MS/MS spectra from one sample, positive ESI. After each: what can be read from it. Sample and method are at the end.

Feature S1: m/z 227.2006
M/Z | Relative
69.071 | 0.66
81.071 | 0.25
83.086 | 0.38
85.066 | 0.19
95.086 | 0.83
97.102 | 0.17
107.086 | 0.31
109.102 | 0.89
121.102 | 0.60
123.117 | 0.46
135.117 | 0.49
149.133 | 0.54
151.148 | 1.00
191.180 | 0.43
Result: Ion C14H27O2+, likely [M+H]+ of C14H26O2; structure open. Estimated probability 0.95. Elutes at 1121 s.
Fragment ions: 69.071 C5H9+; 81.071 C6H9+; 83.086 C6H11+; 85.066 C5H9O+; 95.086 C7H11+; 97.102 C7H13+; 107.086 C8H11+; 109.102 C8H13+; 121.102 C9H13+; 123.117 C9H15+; 149.133 C11H17+; 151.148 C11H19+; 191.180 C14H23+

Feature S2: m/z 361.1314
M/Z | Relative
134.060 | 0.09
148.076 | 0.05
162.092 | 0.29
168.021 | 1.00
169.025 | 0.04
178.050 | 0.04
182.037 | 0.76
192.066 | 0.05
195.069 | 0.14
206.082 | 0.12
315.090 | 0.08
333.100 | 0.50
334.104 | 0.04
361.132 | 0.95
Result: Ion C19H22ClN2O3+, likely [M+H]+ of C19H21ClN2O3; structure open. Class: Benzene and substituted derivatives. Estimated probability 0.93. Elutes at 1127 s.
Fragment ions: 134.060 C8H8NO+; 148.076 C9H10NO+; 162.092 C10H12NO+; 168.021 C8H7ClNO+; 178.050 C9H8NO3+; 182.037 C9H9ClNO+; 192.066 C10H10NO3+; 195.069 C10H12ClN2+; 206.082 C11H12NO3+; 315.090 C17H16ClN2O2+; 333.100 C17H18ClN2O3+; 361.132 C19H22ClN2O3+ precursor
Possible structures for C19H21ClN2O3 [M+H]+ (probability): CCOC(=O)c1ccc(N(C)C(=O)c2ccc(N(C)C)c(Cl)c2)cc1 (in silico), p=0.16; other, p=0.84

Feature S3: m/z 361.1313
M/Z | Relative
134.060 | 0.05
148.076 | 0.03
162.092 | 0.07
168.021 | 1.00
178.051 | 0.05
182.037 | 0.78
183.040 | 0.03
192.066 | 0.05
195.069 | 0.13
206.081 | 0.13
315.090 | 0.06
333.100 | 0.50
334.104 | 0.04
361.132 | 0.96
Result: Ion C19H22ClN2O3+, likely [M+H]+ of C19H21ClN2O3; structure open. Class: Benzene and substituted derivatives. Estimated probability 0.93. Elutes at 1158 s.
Fragment ions: 134.060 C8H8NO+; 162.092 C10H12NO+; 168.021 C8H7ClNO+; 178.051 C9H8NO3+; 182.037 C9H9ClNO+; 192.066 C10H10NO3+; 195.069 C10H12ClN2+; 206.081 C11H12NO3+; 333.100 C17H18ClN2O3+; 361.132 C19H22ClN2O3+ precursor
Possible structures for C19H21ClN2O3 [M+H]+ (probability): CCOC(=O)c1ccc(N(C)C(=O)c2ccc(N(C)C)c(Cl)c2)cc1 (in silico), p=0.16; other, p=0.84

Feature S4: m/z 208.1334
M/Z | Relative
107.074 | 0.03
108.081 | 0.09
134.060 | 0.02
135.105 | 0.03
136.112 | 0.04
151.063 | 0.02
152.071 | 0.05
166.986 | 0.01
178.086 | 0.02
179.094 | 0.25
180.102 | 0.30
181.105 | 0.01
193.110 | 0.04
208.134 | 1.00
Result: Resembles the [M+H]+ spectrum of m-Cumenyl methylcarbamate (CNC(=O)Oc1cccc(C(C)C)c1, m/z 194.1176); the precursor differs by +CH2. Formula C12H17NO2, [M+H]+. Most simply one more CH2 (methylated form or homolog), position undetermined. The scaffold is a hypothesis. Elutes at 1160 s.
Fragment ions: 134.060 C8H8NO+; 136.112 C9H14N+; 178.086 C10H12NO2+; 179.094 C10H13NO2+•; 180.102 C10H14NO2+; 193.110 C11H15NO2+•; 208.134 C12H18NO2+ precursor

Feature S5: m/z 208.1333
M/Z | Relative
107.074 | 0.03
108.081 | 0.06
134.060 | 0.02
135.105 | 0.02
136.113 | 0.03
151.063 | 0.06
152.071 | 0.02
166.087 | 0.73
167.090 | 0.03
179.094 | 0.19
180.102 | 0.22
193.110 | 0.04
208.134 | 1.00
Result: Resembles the [M+H]+ spectrum of m-Cumenyl methylcarbamate (CNC(=O)Oc1cccc(C(C)C)c1, m/z 194.1176); the precursor differs by +CH2. That gives C12H17NO2 ([M+H]+). Most simply one more CH2 (methylated form or homolog), position undetermined. The scaffold is a hypothesis. Elutes at 1188 s.
Fragment ions: 134.060 C8H8NO+; 136.113 C9H14N+; 166.087 C9H12NO2+; 179.094 C10H13NO2+•; 180.102 C10H14NO2+; 208.134 C12H18NO2+ precursor

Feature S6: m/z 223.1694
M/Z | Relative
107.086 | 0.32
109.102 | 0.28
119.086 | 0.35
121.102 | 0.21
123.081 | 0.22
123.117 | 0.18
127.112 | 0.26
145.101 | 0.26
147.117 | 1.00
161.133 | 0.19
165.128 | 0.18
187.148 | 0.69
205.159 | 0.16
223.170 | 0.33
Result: Ion C14H23O2+, likely [M+H]+ of C14H22O2; structure open. Estimated probability 0.82. Elutes at 1192 s.
Fragment ions: 107.086 C8H11+; 109.102 C8H13+; 119.086 C9H11+; 121.102 C9H13+; 123.081 C8H11O+; 123.117 C9H15+; 127.112 C8H15O+; 145.101 C11H13+; 147.117 C11H15+; 161.133 C12H17+; 165.128 C11H17O+; 187.148 C14H19+; 205.159 C14H21O+; 223.170 C14H23O2+ precursor

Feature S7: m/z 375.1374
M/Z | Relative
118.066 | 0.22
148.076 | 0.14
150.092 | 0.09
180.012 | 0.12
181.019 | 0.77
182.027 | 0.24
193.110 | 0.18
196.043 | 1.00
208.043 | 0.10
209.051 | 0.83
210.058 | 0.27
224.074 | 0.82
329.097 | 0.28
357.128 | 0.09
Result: Ion C19H23N2O4S+, likely [M+H]+ of C19H22N2O4S; structure open. Estimated probability 0.85. Elutes at 1223 s.
Fragment ions: 118.066 C8H8N+; 148.076 C9H10NO+; 150.092 C9H12NO+; 180.012 C8H6NO2S+; 181.019 C8H7NO2S+•; 182.027 C8H8NO2S+; 193.110 C11H15NO2+•; 196.043 C9H10NO2S+; 208.043 C10H10NO2S+; 209.051 C10H11NO2S+•; 210.058 C10H12NO2S+; 224.074 C11H14NO2S+; 329.097 C17H17N2O3S+; 357.128 C19H21N2O3S+

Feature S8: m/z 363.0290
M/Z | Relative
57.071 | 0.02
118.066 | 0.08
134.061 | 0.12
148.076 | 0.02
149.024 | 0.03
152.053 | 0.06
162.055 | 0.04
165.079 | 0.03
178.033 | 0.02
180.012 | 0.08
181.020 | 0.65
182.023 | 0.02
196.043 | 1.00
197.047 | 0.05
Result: Ion C16H15N2O2S3+, likely [M+H]+ of C16H14N2O2S3; structure open. Class: Benzothiazoles. Estimated probability 0.96. Elutes at 1295 s.
Fragment ions: 118.066 C8H8N+; 134.061 C8H8NO+; 152.053 C8H10NS+; 180.012 C8H6NO2S+; 181.020 C8H7NO2S+•; 196.043 C9H10NO2S+
Possible structures for C16H14N2O2S3 [M+H]+ (probability): CN(C)c1cc(C(=O)O)ccc1SSc1nc2ccccc2s1 (in silico), p=0.09; CN(C)c1ccc(C(=O)O)cc1SSc1nc2ccccc2s1 (in silico), p=0.08; other, p=0.83

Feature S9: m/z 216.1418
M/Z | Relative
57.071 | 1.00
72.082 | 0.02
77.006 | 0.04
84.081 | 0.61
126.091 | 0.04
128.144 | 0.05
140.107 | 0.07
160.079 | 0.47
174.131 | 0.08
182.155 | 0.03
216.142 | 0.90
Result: Ion C11H22NOS+, likely [M+H]+ of C11H21NOS; structure open. Estimated probability 0.98. Elutes at 1341 s.
Fragment ions: 57.071 C4H9+; 84.081 C5H10N+; 128.144 C8H18N+; 140.107 C8H14NO+; 160.079 C7H14NOS+; 174.131 C9H20NS+; 216.142 C11H22NOS+ precursor

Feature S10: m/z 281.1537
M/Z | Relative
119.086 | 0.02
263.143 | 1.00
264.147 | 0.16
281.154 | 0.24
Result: Ion C19H21O2+, likely [M+H]+ of C19H20O2; structure open. Estimated probability 0.98. Elutes at 1372 s.
Fragment ions: 263.143 C19H19O+; 281.154 C19H21O2+ precursor

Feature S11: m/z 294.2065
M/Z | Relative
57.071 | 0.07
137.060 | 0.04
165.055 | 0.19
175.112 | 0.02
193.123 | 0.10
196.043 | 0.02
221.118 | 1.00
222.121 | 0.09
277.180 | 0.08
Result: Ion C17H28NO3+, likely [M+NH4]+ of C17H24O3; structure open. Estimated probability 0.91. Elutes at 1379 s.
Fragment ions: 57.071 C4H9+; 137.060 C8H9O2+; 165.055 C9H9O3+; 193.123 C12H17O2+; 221.118 C13H17O3+; 277.180 C17H25O3+

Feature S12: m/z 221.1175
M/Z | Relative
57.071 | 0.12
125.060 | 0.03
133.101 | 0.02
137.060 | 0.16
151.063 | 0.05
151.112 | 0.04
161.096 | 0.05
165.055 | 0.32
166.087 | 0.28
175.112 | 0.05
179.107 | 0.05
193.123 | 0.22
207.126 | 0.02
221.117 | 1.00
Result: Composition C13H17O3+; not identified further. Estimated probability 0.98. Elutes at 1387 s.
Fragment ions: 57.071 C4H9+; 125.060 C7H9O2+; 133.101 C10H13+; 137.060 C8H9O2+; 151.112 C10H15O+; 161.096 C11H13O+; 165.055 C9H9O3+; 175.112 C12H15O+; 179.107 C11H15O2+; 193.123 C12H17O2+; 221.117 C13H17O3+ precursor

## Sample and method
Source given for the study: environmental samples
Method: hydroxyl derivatization
Dataset: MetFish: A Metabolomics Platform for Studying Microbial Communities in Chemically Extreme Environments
